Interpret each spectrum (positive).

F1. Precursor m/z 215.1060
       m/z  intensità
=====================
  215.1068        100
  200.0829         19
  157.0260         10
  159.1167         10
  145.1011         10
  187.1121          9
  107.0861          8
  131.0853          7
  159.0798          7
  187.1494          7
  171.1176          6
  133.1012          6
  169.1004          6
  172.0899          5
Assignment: Ion formula probably C14H15O2+. Estimated probability 0.90. Eluted at 3.9 min.
Peak assignments: 107.0861: C8H11+ | 131.0853: C10H11+ loss of C4H4O2 | 133.1012: C10H13+ loss of C4H2O2 | 145.1011: C11H13+ loss of C3H2O2 | 159.1167: C12H15+ loss of C2O2 | 171.1176: C13H15+ loss of CO2 | 187.1121: C13H15O+ loss of CO | 200.0829: C13H12O2+• | 215.1068: precursor

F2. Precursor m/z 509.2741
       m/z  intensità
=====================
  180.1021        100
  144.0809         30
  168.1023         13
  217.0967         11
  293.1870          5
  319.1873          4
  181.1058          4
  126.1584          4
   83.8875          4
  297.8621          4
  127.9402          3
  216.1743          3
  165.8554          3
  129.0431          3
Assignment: Unknown. Eluted at 3.9 min.

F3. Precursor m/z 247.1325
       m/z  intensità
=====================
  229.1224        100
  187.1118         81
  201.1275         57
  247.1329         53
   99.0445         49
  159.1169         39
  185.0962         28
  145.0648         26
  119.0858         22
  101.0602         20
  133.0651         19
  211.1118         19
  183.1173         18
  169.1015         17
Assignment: Composition C15H19O3+; not identified further. Estimated probability 1.00. Eluted at 3.9 min.
Peak assignments: 99.0445: C5H7O2+ | 101.0602: C5H9O2+ | 119.0858: C9H11+ | 133.0651: C9H9O+ | 145.0648: C10H9O+ | 159.1169: C12H15+ loss of C3H4O3 | 169.1015: C13H13+ loss of C2H6O3 | 183.1173: C14H15+ loss of CH2O2 + H2O | 185.0962: C13H13O+ loss of C2H6O2 | 187.1118: C13H15O+ loss of C2H4O2 | 201.1275: C14H17O+ loss of CH2O2 | 211.1118: C15H15O+ loss of 2 H2O | 229.1224: C15H17O2+ loss of H2O | 247.1329: precursor

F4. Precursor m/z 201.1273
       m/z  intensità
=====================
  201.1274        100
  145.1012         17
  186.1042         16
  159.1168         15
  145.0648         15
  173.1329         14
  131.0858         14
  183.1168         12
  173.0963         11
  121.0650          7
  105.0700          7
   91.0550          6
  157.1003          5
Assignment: Composition C14H17O+; not identified further. Estimated probability 1.00. Eluted at 4.0 min.
Peak assignments: 91.0550: C7H7+ | 105.0700: C8H9+ loss of C6H8O | 121.0650: C8H9O+ loss of C6H8 | 131.0858: C10H11+ loss of C4H6O | 145.0648: C10H9O+ loss of C4H8 | 145.1012: C11H13+ loss of C3H4O | 159.1168: C12H15+ loss of C2H2O | 173.0963: C12H13O+ loss of C2H4 | 173.1329: C13H17+ loss of CO | 183.1168: C14H15+ loss of H2O | 186.1042: C13H14O+• | 201.1274: precursor

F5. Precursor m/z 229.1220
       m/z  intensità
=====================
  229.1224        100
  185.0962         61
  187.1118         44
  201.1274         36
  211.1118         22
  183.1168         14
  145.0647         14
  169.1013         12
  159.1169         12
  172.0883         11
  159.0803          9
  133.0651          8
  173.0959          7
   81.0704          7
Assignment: Composition C15H17O2+; not identified further. Estimated probability 1.00. Co-elutes with F3, which gives this ion as a fragment: possibly formed in the source. Eluted at 4.0 min.
Peak assignments: 81.0704: C6H9+ | 133.0651: C9H9O+ loss of C6H8O | 145.0647: C10H9O+ loss of C5H8O | 159.0803: C11H11O+ loss of C4H6O | 159.1169: C12H15+ loss of C3H2O2 | 169.1013: C13H13+ loss of C2H4O2 | 172.0883: C12H12O+• | 173.0959: C12H13O+ loss of C3H4O | 183.1168: C14H15+ loss of CH2O2 | 185.0962: C13H13O+ loss of C2H4O | 187.1118: C13H15O+ loss of C2H2O | 201.1274: C14H17O+ loss of CO | 211.1118: C15H15O+ loss of H2O | 229.1224: precursor

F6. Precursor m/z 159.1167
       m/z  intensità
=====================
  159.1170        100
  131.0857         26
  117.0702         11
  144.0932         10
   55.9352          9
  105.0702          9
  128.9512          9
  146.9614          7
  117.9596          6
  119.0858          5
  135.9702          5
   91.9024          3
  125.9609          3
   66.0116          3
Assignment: Composition C12H15+; not identified further. Estimated probability 1.00. Eluted at 4.0 min.
Ranked candidates for C12H16O [M+H-H2O]+: 4,6-dimethyl-1,2,3,4-tetrahydronaphthalen-1-ol, Cc1ccc2c(c1)C(C)CCC2O: 9% | 1,6-dimethyl-3,4-dihydro-2H-naphthalen-1-ol, Cc1ccc2c(c1)CCCC2(C)O: 9% | 4,5-dimethyl-1,2,3,4-tetrahydronaphthalen-1-ol, Cc1cccc2c1C(C)CCC2O: 5% | 2,2,5-trimethyl-1,3-dihydroinden-1-ol, Cc1ccc2c(c1)CC(C)(C)C2O: 3% | not listed: 74%
Peak assignments: 105.0702: C8H9+ loss of C4H6 | 117.0702: C9H9+ loss of C3H6 | 119.0858: C9H11+ loss of C3H4 | 131.0857: C10H11+ loss of C2H4 | 144.0932: C11H12+• | 159.1170: precursor

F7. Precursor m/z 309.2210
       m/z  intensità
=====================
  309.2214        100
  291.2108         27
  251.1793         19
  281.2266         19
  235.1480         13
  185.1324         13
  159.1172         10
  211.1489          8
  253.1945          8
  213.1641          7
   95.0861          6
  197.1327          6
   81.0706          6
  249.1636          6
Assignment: Composition C22H29O+; not identified further. Estimated probability 0.97. Eluted at 4.0 min.
Peak assignments: 81.0706: C6H9+ | 95.0861: C7H11+ | 159.1172: C12H15+ | 185.1324: C14H17+ | 197.1327: C15H17+ | 211.1489: C16H19+ loss of C6H10O | 213.1641: C16H21+ loss of C6H8O | 235.1480: C18H19+ loss of C4H10O | 249.1636: C19H21+ loss of C3H8O | 251.1793: C19H23+ loss of C3H6O | 281.2266: C21H29+ loss of CO | 291.2108: C22H27+ loss of H2O | 309.2214: precursor

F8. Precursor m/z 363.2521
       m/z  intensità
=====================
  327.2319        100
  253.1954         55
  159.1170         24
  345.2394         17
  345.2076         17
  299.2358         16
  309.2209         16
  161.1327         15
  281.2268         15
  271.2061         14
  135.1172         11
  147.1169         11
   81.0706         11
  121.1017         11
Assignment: Ion C22H35O4+, likely [M+H]+ of C22H34O4; structure open. Class: Steroids and steroid derivatives. Estimated probability 0.83. Eluted at 4.0 min.
Ranked candidates: Dinorhyocholic acid, CC(C(=O)O)C1CCC2C3C(O)C(O)C4CC(O)CCC4(C)C3CCC12C as [M+H-H2O]+: 12% | CC1C(=O)OC2CC3C4CCC5CC(O)C(O)CC5(C)C4CCC3(C)C21 as [M+H]+: 9% | CC(C(=O)O)C1CCC2C3CCC4CC(O)CCC4(C)C3C(=O)CC12C as [M+H]+: 8% | Dinoravicholic acid, CC(C(=O)O)C1C(O)CC2C3C(O)CC4CC(O)CCC4(C)C3CCC21C as [M+H-H2O]+: 7% | not listed: 64%
Peak assignments: 81.0706: C6H9+ | 121.1017: C9H13+ | 135.1172: C10H15+ | 147.1169: C11H15+ | 159.1170: C12H15+ | 161.1327: C12H17+ | 253.1954: C19H25+ | 271.2061: C19H27O+ loss of C3H8O3 | 281.2268: C21H29+ loss of CH6O4 | 327.2319: C22H31O2+ loss of 2 H2O

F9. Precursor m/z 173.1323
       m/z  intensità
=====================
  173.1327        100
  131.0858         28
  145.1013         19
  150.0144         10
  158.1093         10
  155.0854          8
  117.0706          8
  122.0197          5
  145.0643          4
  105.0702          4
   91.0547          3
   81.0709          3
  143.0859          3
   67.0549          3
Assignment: Composition C13H17+; not identified further. Estimated probability 1.00. Eluted at 4.0 min.
Ranked candidates: 4,6,7-trimethyl-1,2,3,4-tetrahydronaphthalen-1-ol, Cc1cc2c(cc1C)C(O)CCC2C as [M+H-H2O]+: 10% | 2,2,4,7-tetramethyl-1,3-dihydroinden-1-ol, Cc1ccc(C)c2c1CC(C)(C)C2O as [M+H-H2O]+: 4% | 1,1,6-Trimethyl-1,2-dihydronaphthalene, Cc1ccc2c(c1)C=CCC2(C)C as [M+H]+: 3% | not listed: 83%
Peak assignments: 67.0549: C5H7+ | 81.0709: C6H9+ loss of C7H8 | 91.0547: C7H7+ loss of C6H10 | 105.0702: C8H9+ loss of C5H8 | 117.0706: C9H9+ loss of C4H8 | 131.0858: C10H11+ loss of C3H6 | 143.0859: C11H11+ loss of C2H6 | 145.1013: C11H13+ loss of C2H4 | 158.1093: C12H14+• | 173.1327: precursor

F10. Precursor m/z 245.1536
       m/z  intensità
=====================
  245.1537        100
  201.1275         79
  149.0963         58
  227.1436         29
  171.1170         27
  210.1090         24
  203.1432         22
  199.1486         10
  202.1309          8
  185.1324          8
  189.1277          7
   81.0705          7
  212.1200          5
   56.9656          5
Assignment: Composition C16H21O2+; not identified further. Estimated probability 1.00. Eluted at 4.0 min.
Peak assignments: 81.0705: C6H9+ | 149.0963: C10H13O+ loss of C6H8O | 171.1170: C13H15+ loss of C3H6O2 | 185.1324: C14H17+ loss of C2H4O2 | 189.1277: C13H17O+ loss of C3H4O | 199.1486: C15H19+ loss of CH2O2 | 201.1275: C14H17O+ loss of C2H4O | 203.1432: C14H19O+ loss of C2H2O | 227.1436: C16H19O+ loss of H2O | 245.1537: precursor

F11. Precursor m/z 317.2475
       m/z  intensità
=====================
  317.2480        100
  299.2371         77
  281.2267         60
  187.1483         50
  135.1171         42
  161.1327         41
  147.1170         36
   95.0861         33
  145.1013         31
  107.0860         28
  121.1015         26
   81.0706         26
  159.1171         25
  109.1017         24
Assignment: Ion C21H33O2+, likely [M+H]+ of C21H32O2; structure open. Class: Steroids and steroid derivatives. Estimated probability 0.82. Eluted at 4.0 min.
Ranked candidates: CC(=O)C1=CCC2C3CCC4CC(O)CCC4(C)C3CCC12C as [M+H]+: 23% | CC(=O)C1(O)CCC2C3CCC4CC(O)CCC4(C)C3CCC21C as [M+H-H2O]+: 5% | 3alpha,12alpha-Dihydroxy-5beta-pregnan-20-one, CC(=O)C1CCC2C3CCC4CC(O)CCC4(C)C3CC(O)C12C as [M+H-H2O]+: 3% | not listed: 69%
Peak assignments: 81.0706: C6H9+ | 95.0861: C7H11+ | 107.0860: C8H11+ | 109.1017: C8H13+ | 121.1015: C9H13+ | 135.1171: C10H15+ | 145.1013: C11H13+ | 147.1170: C11H15+ | 159.1171: C12H15+ | 161.1327: C12H17+ | 187.1483: C14H19+ | 281.2267: C21H29+ loss of 2 H2O | 299.2371: C21H31O+ loss of H2O | 317.2480: precursor

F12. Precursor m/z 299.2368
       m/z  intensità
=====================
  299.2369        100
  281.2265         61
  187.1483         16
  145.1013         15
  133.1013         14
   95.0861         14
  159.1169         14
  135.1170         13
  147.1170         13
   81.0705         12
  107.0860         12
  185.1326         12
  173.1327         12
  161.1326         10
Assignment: Composition C21H31O+; not identified further. Class: Steroids and steroid derivatives. Estimated probability 1.00. Eluted at 4.1 min.
Peak assignments: 81.0705: C6H9+ | 95.0861: C7H11+ | 107.0860: C8H11+ | 133.1013: C10H13+ | 135.1170: C10H15+ | 145.1013: C11H13+ | 147.1170: C11H15+ | 159.1169: C12H15+ | 161.1326: C12H17+ | 173.1327: C13H17+ | 185.1326: C14H17+ | 187.1483: C14H19+ | 281.2265: C21H29+ loss of H2O | 299.2369: precursor

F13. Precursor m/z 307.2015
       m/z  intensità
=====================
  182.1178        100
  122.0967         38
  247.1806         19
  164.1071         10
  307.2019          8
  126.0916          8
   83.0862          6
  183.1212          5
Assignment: Ion formula probably C17H27N2O3+. Estimated probability 0.51. Eluted at 4.1 min.
Peak assignments: 83.0862: C6H11+ | 122.0967: C8H12N+ | 126.0916: C7H12NO+ | 164.1071: C10H14NO+ | 182.1178: C10H16NO2+ | 247.1806: C15H23N2O+ loss of C2H4O2 | 307.2019: precursor

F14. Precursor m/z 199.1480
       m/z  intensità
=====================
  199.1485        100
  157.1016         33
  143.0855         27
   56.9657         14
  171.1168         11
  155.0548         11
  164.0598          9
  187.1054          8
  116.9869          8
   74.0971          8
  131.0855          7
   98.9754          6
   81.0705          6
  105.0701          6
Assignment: Composition C15H19+; not identified further. May be an in-source fragment. Estimated probability 1.00. Eluted at 4.1 min.
Peak assignments: 81.0705: C6H9+ | 105.0701: C8H9+ loss of C7H10 | 131.0855: C10H11+ loss of C5H8 | 143.0855: C11H11+ loss of C4H8 | 157.1016: C12H13+ loss of C3H6 | 171.1168: C13H15+ loss of C2H4 | 199.1485: precursor

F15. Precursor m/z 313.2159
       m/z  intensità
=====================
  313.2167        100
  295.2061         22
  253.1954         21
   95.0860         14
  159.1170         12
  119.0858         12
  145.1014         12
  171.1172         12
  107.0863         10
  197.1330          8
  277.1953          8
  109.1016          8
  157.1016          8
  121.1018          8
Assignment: Composition C21H29O2+; not identified further. Estimated probability 1.00. Eluted at 4.1 min.
Peak assignments: 95.0860: C7H11+ | 107.0863: C8H11+ | 109.1016: C8H13+ | 119.0858: C9H11+ | 121.1018: C9H13+ | 145.1014: C11H13+ | 157.1016: C12H13+ | 159.1170: C12H15+ | 171.1172: C13H15+ | 197.1330: C15H17+ | 253.1954: C19H25+ loss of C2H4O2 | 277.1953: C21H25+ loss of 2 H2O | 295.2061: C21H27O+ loss of H2O | 313.2167: precursor

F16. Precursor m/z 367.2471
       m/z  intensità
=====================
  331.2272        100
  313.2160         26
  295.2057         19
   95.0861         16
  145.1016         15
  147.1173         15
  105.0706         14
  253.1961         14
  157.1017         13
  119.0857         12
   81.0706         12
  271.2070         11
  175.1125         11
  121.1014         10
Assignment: Ion C21H35O5+, likely [M+H]+ of C21H34O5; structure open. Estimated probability 0.95. Eluted at 4.1 min.
Ranked candidates for C21H34O5 [M+H]+: Cortolone, CC12CCC(O)CC1CCC1C2C(=O)CC2(C)C1CCC2(O)C(O)CO: 19% | CC12CC(=O)C3C(CCC4C(O)C(O)CCC43C)C1CCC2C(O)CO (in silico): 3% | not listed: 78%
Peak assignments: 81.0706: C6H9+ | 95.0861: C7H11+ | 105.0706: C8H9+ | 119.0857: C9H11+ | 121.1014: C9H13+ | 145.1016: C11H13+ | 147.1173: C11H15+ | 157.1017: C12H13+ | 175.1125: C12H15O+ | 253.1961: C19H25+ | 271.2070: C19H27O+ loss of C2H8O4 | 295.2057: C21H27O+ loss of H8O4 | 313.2160: C21H29O2+ loss of 3 H2O | 331.2272: C21H31O3+ loss of 2 H2O

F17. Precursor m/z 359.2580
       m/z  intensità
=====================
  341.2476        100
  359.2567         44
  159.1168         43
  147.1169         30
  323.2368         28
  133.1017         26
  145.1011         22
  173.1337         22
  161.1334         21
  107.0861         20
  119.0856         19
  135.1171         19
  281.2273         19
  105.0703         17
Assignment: Composition C23H35O3+; not identified further. Estimated probability 1.00. Eluted at 4.1 min.
Peak assignments: 105.0703: C8H9+ | 107.0861: C8H11+ | 119.0856: C9H11+ | 133.1017: C10H13+ | 135.1171: C10H15+ | 145.1011: C11H13+ | 147.1169: C11H15+ | 159.1168: C12H15+ | 161.1334: C12H17+ | 173.1337: C13H17+ | 281.2273: C21H29+ loss of C2H6O3 | 323.2368: C23H31O+ loss of 2 H2O | 341.2476: C23H33O2+ loss of H2O | 359.2567: precursor

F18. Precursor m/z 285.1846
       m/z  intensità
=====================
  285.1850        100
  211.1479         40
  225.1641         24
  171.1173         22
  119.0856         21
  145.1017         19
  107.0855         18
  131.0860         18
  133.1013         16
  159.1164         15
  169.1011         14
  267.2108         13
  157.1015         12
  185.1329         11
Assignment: Composition C19H25O2+; not identified further. Estimated probability 0.99. Eluted at 4.2 min.
Peak assignments: 107.0855: C8H11+ | 119.0856: C9H11+ | 131.0860: C10H11+ | 133.1013: C10H13+ | 145.1017: C11H13+ | 157.1015: C12H13+ | 159.1164: C12H15+ | 169.1011: C13H13+ | 171.1173: C13H15+ | 185.1329: C14H17+ | 211.1479: C16H19+ loss of C3H6O2 | 225.1641: C17H21+ loss of C2H4O2 | 285.1850: precursor

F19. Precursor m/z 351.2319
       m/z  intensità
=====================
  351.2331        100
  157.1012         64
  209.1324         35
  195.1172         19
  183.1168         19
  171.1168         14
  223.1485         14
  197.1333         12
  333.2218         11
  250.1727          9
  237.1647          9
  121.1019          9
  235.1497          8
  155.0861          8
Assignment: Composition C24H31O2+; not identified further. Estimated probability 0.96. Eluted at 4.2 min.
Peak assignments: 121.1019: C9H13+ | 155.0861: C12H11+ | 157.1012: C12H13+ | 171.1168: C13H15+ | 183.1168: C14H15+ | 195.1172: C15H15+ | 197.1333: C15H17+ | 209.1324: C16H17+ | 223.1485: C17H19+ | 237.1647: C18H21+ | 250.1727: C19H22+• | 333.2218: C24H29O+ loss of H2O | 351.2331: precursor

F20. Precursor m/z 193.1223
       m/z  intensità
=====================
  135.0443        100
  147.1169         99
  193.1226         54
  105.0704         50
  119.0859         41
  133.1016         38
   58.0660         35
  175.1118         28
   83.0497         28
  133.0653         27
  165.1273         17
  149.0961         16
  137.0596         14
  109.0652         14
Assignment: Ion C12H17O2+, likely [M+H]+ of C12H16O2; structure open. Estimated probability 0.92. Eluted at 4.2 min.
Ranked candidates for C12H16O2 [M+H]+: Senkyunolide A, CCCCC1OC(=O)C2=C1CCC=C2: 37% | 5-methyl-2-oxatricyclo[6.3.1.04,12]dodec-7-en-3-one, CC1CC=C2CCCC3OC(=O)C1C23: 8% | CCC1(C)C2OC(=O)C3C=CCCC321: 3% | not listed: 52%
Peak assignments: 83.0497: C5H7O+ | 105.0704: C8H9+ loss of C4H8O2 | 109.0652: C7H9O+ loss of C5H8O | 119.0859: C9H11+ loss of C3H6O2 | 133.0653: C9H9O+ loss of C3H8O | 133.1016: C10H13+ loss of C2H4O2 | 135.0443: C8H7O2+ loss of C4H10 | 137.0596: C8H9O2+ loss of C4H8 | 147.1169: C11H15+ loss of CH2O2 | 149.0961: C10H13O+ loss of C2H4O | 165.1273: C11H17O+ loss of CO | 175.1118: C12H15O+ loss of H2O | 193.1226: precursor

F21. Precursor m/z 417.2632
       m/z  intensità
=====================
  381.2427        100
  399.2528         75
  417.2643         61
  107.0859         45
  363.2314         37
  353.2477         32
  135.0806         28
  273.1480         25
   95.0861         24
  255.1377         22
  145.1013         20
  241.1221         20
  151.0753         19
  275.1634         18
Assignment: Composition C25H37O5+; not identified further. Estimated probability 1.00. Eluted at 4.2 min.
Peak assignments: 95.0861: C7H11+ | 107.0859: C8H11+ | 135.0806: C9H11O+ | 145.1013: C11H13+ | 151.0753: C9H11O2+ | 241.1221: C16H17O2+ | 255.1377: C17H19O2+ | 353.2477: C24H33O2+ loss of CH2O2 + H2O | 381.2427: C25H33O3+ loss of 2 H2O | 399.2528: C25H35O4+ loss of H2O | 417.2643: precursor

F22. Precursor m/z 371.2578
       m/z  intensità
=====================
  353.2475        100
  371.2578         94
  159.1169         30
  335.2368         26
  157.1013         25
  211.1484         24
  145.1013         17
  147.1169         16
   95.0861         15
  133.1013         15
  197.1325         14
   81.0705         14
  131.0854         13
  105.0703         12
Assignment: Composition C24H35O3+; not identified further. Estimated probability 1.00. Eluted at 4.2 min.
Peak assignments: 81.0705: C6H9+ | 95.0861: C7H11+ | 105.0703: C8H9+ | 131.0854: C10H11+ | 133.1013: C10H13+ | 145.1013: C11H13+ | 147.1169: C11H15+ | 157.1013: C12H13+ | 159.1169: C12H15+ | 197.1325: C15H17+ | 211.1484: C16H19+ | 335.2368: C24H31O+ loss of 2 H2O | 353.2475: C24H33O2+ loss of H2O | 371.2578: precursor

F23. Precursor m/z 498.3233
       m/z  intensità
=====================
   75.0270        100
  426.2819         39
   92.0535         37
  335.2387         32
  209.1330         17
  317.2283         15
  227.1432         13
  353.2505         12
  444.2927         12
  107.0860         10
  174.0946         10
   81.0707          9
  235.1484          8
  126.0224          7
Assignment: Ion C27H48NO5S+, likely [M+H]+ of C27H47NO5S; structure open. Estimated probability 0.95. Eluted at 4.2 min.
Ranked candidates for C27H47NO5S [M+H]+: CSCCNC(=O)CCC(C)C1CCC2C3C(O)C(O)C4CC(O)CCC4(C)C3CC(O)C12C (in silico): 14% | CSCCNC(=O)CCC(C)C1CCC2C3C(O)CC4(O)CC(O)CCC4(C)C3CC(O)C12C (in silico): 3% | not listed: 83%
Peak assignments: 75.0270: C3H7S+ | 81.0707: C6H9+ | 92.0535: C3H10NS+ | 107.0860: C8H11+ | 126.0224: C2H8NO3S+ | 174.0946: C8H16NOS+ | 209.1330: C16H17+ | 227.1432: C16H19O+ | 235.1484: C18H19+ | 335.2387: C24H31O+ | 353.2505: C21H37O2S+ | 426.2819: C24H42O4S+• | 444.2927: C27H42NO2S+ loss of 3 H2O

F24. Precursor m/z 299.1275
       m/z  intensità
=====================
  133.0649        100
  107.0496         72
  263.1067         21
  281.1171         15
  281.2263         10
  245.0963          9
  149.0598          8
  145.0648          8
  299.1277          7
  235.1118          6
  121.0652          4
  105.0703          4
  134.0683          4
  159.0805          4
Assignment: Enterolactone, C18H18O4, [M+H]+, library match (level 2). SMILES O=C1OCC(Cc2cccc(O)c2)C1Cc1cccc(O)c1 No standard was run, so an isomer is possible. Eluted at 4.2 min.
Peak assignments: 105.0703: C8H9+ | 107.0496: C7H7O+ | 121.0652: C8H9O+ | 133.0649: C9H9O+ | 145.0648: C10H9O+ | 149.0598: C9H9O2+ | 159.0805: C11H11O+ | 235.1118: C17H15O+ loss of CH2O2 + H2O | 245.0963: C18H13O+ loss of 3 H2O | 263.1067: C18H15O2+ loss of 2 H2O | 281.1171: C18H17O3+ loss of H2O | 299.1277: precursor

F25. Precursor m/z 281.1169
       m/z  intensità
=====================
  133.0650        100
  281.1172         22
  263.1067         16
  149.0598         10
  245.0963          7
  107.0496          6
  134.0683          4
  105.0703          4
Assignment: Composition C18H17O3+; not identified further. Estimated probability 0.98. Eluted at 4.2 min.
Ranked candidates for C18H18O4 [M+H-H2O]+: Enterolactone, O=C1OCC(Cc2cccc(O)c2)C1Cc1cccc(O)c1: 30% | not listed: 70%
Peak assignments: 107.0496: C7H7O+ | 133.0650: C9H9O+ | 149.0598: C9H9O2+ | 245.0963: C18H13O+ loss of 2 H2O | 263.1067: C18H15O2+ loss of H2O | 281.1172: precursor

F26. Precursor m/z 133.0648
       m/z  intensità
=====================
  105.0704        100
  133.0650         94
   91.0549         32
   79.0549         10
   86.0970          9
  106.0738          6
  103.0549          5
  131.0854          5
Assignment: Composition C9H9O+; not identified further. Estimated probability 1.00. Eluted at 4.2 min.
Peak assignments: 79.0549: C6H7+ loss of C3H2O | 91.0549: C7H7+ loss of C2H2O | 103.0549: C8H7+ loss of CH2O | 105.0704: C8H9+ loss of CO | 133.0650: precursor

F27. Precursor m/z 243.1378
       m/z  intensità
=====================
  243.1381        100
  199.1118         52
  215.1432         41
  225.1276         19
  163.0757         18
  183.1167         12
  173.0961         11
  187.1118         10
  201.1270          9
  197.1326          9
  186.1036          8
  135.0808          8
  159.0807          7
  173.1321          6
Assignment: Composition C16H19O2+; not identified further. Estimated probability 1.00. Eluted at 4.3 min.
Peak assignments: 135.0808: C9H11O+ | 159.0807: C11H11O+ loss of C5H8O | 163.0757: C10H11O2+ loss of C6H8 | 173.0961: C12H13O+ loss of C4H6O | 173.1321: C13H17+ loss of C3H2O2 | 183.1167: C14H15+ loss of C2H4O2 | 186.1036: C13H14O+• | 187.1118: C13H15O+ loss of C3H4O | 197.1326: C15H17+ loss of CH2O2 | 199.1118: C14H15O+ loss of C2H4O | 201.1270: C14H17O+ loss of C2H2O | 215.1432: C15H19O+ loss of CO | 225.1276: C16H17O+ loss of H2O | 243.1381: precursor

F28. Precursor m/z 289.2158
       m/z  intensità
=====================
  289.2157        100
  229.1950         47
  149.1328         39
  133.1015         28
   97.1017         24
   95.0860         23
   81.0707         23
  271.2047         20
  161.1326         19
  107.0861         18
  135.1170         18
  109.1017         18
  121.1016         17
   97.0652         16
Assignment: Composition C19H29O2+; not identified further. Estimated probability 1.00. Eluted at 4.3 min.
Ranked candidates: Oxandrolone, CC12COC(=O)CC1CCC1C2CCC2(C)C1CCC2(C)O as [M+H-H2O]+: 14% | CC1(C)CCC2=C1CCC1C2CCC2CC(=O)OCC21C as [M+H]+: 9% | not listed: 77%
Peak assignments: 81.0707: C6H9+ | 95.0860: C7H11+ | 97.0652: C6H9O+ | 97.1017: C7H13+ | 107.0861: C8H11+ | 109.1017: C8H13+ | 121.1016: C9H13+ | 133.1015: C10H13+ | 135.1170: C10H15+ | 149.1328: C11H17+ | 161.1326: C12H17+ | 229.1950: C17H25+ loss of C2H4O2 | 289.2157: precursor

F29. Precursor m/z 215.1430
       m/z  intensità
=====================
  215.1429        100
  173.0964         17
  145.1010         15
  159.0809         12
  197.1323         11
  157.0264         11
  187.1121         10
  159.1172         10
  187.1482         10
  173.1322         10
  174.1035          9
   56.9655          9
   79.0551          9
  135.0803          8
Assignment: Composition C15H19O+; not identified further. Estimated probability 1.00. Eluted at 4.3 min.
Peak assignments: 79.0551: C6H7+ | 135.0803: C9H11O+ loss of C6H8 | 145.1010: C11H13+ loss of C4H6O | 159.0809: C11H11O+ loss of C4H8 | 159.1172: C12H15+ loss of C3H4O | 173.0964: C12H13O+ loss of C3H6 | 173.1322: C13H17+ loss of C2H2O | 174.1035: C12H14O+• | 187.1121: C13H15O+ loss of C2H4 | 187.1482: C14H19+ loss of CO | 197.1323: C15H17+ loss of H2O | 215.1429: precursor

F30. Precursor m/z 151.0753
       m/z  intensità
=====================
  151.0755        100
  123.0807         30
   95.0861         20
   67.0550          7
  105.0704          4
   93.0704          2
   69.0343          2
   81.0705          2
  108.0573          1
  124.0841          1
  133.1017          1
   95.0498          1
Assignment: Ion C9H11O2+, likely [M+H]+ of C9H10O2; structure open. Estimated probability 0.72. Eluted at 4.3 min.
Ranked candidates for C9H10O2 [M+H]+: 2-Ethyl-4-(2-furanyl)-2-propenal, CCC(C=O)=Cc1ccco1: 12% | 2-methyl-3-(3-methylfuran-2-yl)prop-2-enal, CC(C=O)=Cc1occc1C: 6% | not listed: 82%
Peak assignments: 67.0550: C5H7+ loss of C4H4O2 | 69.0343: C4H5O+ loss of C5H6O | 81.0705: C6H9+ loss of C3H2O2 | 93.0704: C7H9+ loss of C2H2O2 | 95.0861: C7H11+ loss of C2O2 | 105.0704: C8H9+ loss of CH2O2 | 123.0807: C8H11O+ loss of CO | 151.0755: precursor

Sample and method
Source: Rattus norvegicus
Instrument: Q Exactive
Strain: Sprague Dawley
Material: feces
Method: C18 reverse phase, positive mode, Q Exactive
Time: time point 4
Latitude and longitude as deposited: 42.06 N, 87.67 W
Extract: methanol-water methanol-water (1:1)
Sleep: sleep deprivation
Treatment: prebiotic diet (GOS and polydextrose)
Project: ONR Primary - Stool and Plasma
MassIVE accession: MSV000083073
